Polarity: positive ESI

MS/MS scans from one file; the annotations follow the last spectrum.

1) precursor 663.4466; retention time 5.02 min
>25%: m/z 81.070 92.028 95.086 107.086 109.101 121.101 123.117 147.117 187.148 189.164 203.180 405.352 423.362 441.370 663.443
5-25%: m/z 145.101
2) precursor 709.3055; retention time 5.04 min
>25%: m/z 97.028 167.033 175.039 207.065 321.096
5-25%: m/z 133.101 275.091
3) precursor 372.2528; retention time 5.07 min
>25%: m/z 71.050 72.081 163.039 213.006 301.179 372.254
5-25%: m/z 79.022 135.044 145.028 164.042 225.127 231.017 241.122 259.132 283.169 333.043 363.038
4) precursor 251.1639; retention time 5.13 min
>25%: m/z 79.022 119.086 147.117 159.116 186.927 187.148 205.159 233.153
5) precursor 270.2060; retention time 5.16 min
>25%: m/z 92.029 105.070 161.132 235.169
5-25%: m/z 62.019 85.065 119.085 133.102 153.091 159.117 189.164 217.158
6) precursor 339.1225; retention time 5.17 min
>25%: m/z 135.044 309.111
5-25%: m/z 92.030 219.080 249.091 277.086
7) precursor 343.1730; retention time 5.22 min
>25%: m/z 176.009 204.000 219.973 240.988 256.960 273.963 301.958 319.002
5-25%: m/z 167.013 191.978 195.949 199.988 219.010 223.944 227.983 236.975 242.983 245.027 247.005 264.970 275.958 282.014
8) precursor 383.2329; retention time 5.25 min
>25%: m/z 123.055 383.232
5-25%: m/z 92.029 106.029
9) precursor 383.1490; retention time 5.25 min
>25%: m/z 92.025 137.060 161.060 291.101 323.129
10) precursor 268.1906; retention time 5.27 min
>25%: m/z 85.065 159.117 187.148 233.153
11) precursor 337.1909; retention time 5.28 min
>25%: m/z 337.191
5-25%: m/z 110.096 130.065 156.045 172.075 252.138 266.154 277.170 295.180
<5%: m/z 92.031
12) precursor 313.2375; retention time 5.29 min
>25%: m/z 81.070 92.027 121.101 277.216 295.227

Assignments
1 (663.4466): Ion formula C38H63O9+; adduct and structure open.
Possible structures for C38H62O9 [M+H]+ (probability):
- CC(=O)OC1CCC2(C)C(CCC3(C)C2CC(=O)C2C(C(C)(CCC=C(C)C)OC4OC(CO)C(O)C(O)C4O)CCC23C)C1(C)C: 9%
- CC(=O)OC1CC2(C)C3=C(CCC2C(C)(C)C1OC1OC(CO)C(O)C(O)C1O)C1(C)CCC2(C)C(C(C)C)CC(O)C2C1(C)CC3 (in silico): 6%
- none of these: 85%
Assigned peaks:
- 663.443 C38H63O9+ precursor
- 423.362 C30H47O+
- 405.352 C30H45+
- 203.180 C15H23+
- 189.164 C14H21+
- 187.148 C14H19+
- 147.117 C11H15+
- 145.101 C11H13+
- 123.117 C9H15+
- 121.101 C9H13+
- 109.101 C8H13+
- 107.086 C8H11+
- 95.086 C7H11+
- 81.070 C6H9+
2 (709.3055): Ion formula C35H49O15+; adduct and structure open.
Assigned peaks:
- 321.096 C16H17O7+
- 275.091 C15H15O5+
- 207.065 C11H11O4+
- 175.039 C10H7O3+
- 167.033 C8H7O4+
- 133.101 C10H13+
- 97.028 C5H5O2+
3 (372.2528): Best ion formula, uncertain: C23H34NO3+.
Possible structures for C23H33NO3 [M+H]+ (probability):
- CCCCCc1cc(O)c(C2C=C(C)CCC2)c(O)c1C(=O)N(C)C1CC1: 24%
- CCCCCc1cc(O)c(C2C=C(C)CCC2)c(O)c1C(=O)N1CCCC1: 12%
- none of these: 64%
Assigned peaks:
- 372.254 C23H34NO3+ precursor
- 301.179 C19H25O3+
- 283.169 C19H23O2+
- 259.132 C16H19O3+
- 241.122 C16H17O2+
- 225.127 C16H17O+
- 163.039 C9H7O3+
- 145.028 C9H5O2+
- 135.044 C8H7O2+
- 72.081 C4H10N+
- 71.050 C4H7O+
4 (251.1639): Ion C15H23O3+, likely [M+H]+ of C15H22O3; structure open.
Assigned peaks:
- 233.153 C15H21O2+
- 205.159 C14H21O+
- 187.148 C14H19+
- 159.116 C12H15+
- 147.117 C11H15+
- 119.086 C9H11+
5 (270.2060): Ion C15H28NO3+, likely [M+NH4]+ of C15H24O3; structure open.
Possible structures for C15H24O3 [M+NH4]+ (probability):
- Hydroxypelenolide, CC1=CCC(O)C(C)CC2OC(=O)C(C)C2CC1: 16%
- CC1CC(O)C(C)C2C1CCC1C(C)C(=O)OC12: 5%
- none of these: 79%
Assigned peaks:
- 235.169 C15H23O2+
- 217.158 C15H21O+
- 189.164 C14H21+
- 161.132 C12H17+
- 159.117 C12H15+
- 153.091 C9H13O2+
- 133.102 C10H13+
- 119.085 C9H11+
- 105.070 C8H9+
- 85.065 C5H9O+
6 (339.1225): Ion formula C20H19O5+; adduct and structure open.
Possible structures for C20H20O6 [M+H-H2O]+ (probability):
- Pluviatilol, COc1cc(C2OCC3C(c4ccc5c(c4)OCO5)OCC23)ccc1O: 22%
- Cubebin, OC1OCC(Cc2ccc3c(c2)OCO3)C1Cc1ccc2c(c1)OCO2: 19%
- dihydrosesamin, OCC1C(Cc2ccc3c(c2)OCO3)COC1c1ccc2c(c1)OCO2: 4%
- COc1cc(C=CCO)cc2c1OC(c1ccc3c(c1)OCO3)C2CO (in silico): 4%
- none of these: 51%
Assigned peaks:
- 277.086 C18H13O3+
- 249.091 C17H13O2+
- 219.080 C16H11O+
- 135.044 C8H7O2+
7 (343.1730): Unknown.
8 (383.2329): Ion formula C23H31N2O3+; adduct and structure open.
Assigned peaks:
- 383.232 C23H31N2O3+ precursor
- 123.055 C6H7N2O+
- 106.029 C6H4NO+
9 (383.1490): Ion formula C22H23O6+; adduct and structure open.
Assigned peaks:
- 291.101 C19H15O3+
- 161.060 C10H9O2+
- 137.060 C8H9O2+
- 92.025 C6H4O+•
10 (268.1906): Ion formula C15H26NO3+; adduct and structure open.
Possible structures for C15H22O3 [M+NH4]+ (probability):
- 11-beta-H,13-dihydrosantamarine, CC1=CCC(O)C2(C)CCC3C(C)C(=O)OC3C12: 37%
- 3beta-hydroxygermacra-1(10),4-dien-6alpha,12-olide, CC1=CCC(O)C(C)=CC2OC(=O)C(C)C2CC1: 5%
- CC1=C2C3OC(=O)C(C)C3CCC2(C)C(O)CC1: 3%
- none of these: 55%
Assigned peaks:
- 233.153 C15H21O2+
- 187.148 C14H19+
- 159.117 C12H15+
- 85.065 C5H9O+
11 (337.1909): Ion formula C21H25N2O2+; adduct and structure open.
Assigned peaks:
- 337.191 C21H25N2O2+ precursor
- 295.180 C19H23N2O+
- 277.170 C19H21N2+
- 266.154 C18H20NO+
- 252.138 C17H18NO+
- 172.075 C11H10NO+
- 156.045 C10H6NO+
- 130.065 C9H8N+
- 110.096 C7H12N+
12 (313.2375): Ion formula C18H33O4+; adduct and structure open.
Assigned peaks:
- 295.227 C18H31O3+
- 277.216 C18H29O2+
- 121.101 C9H13+
- 81.070 C6H9+
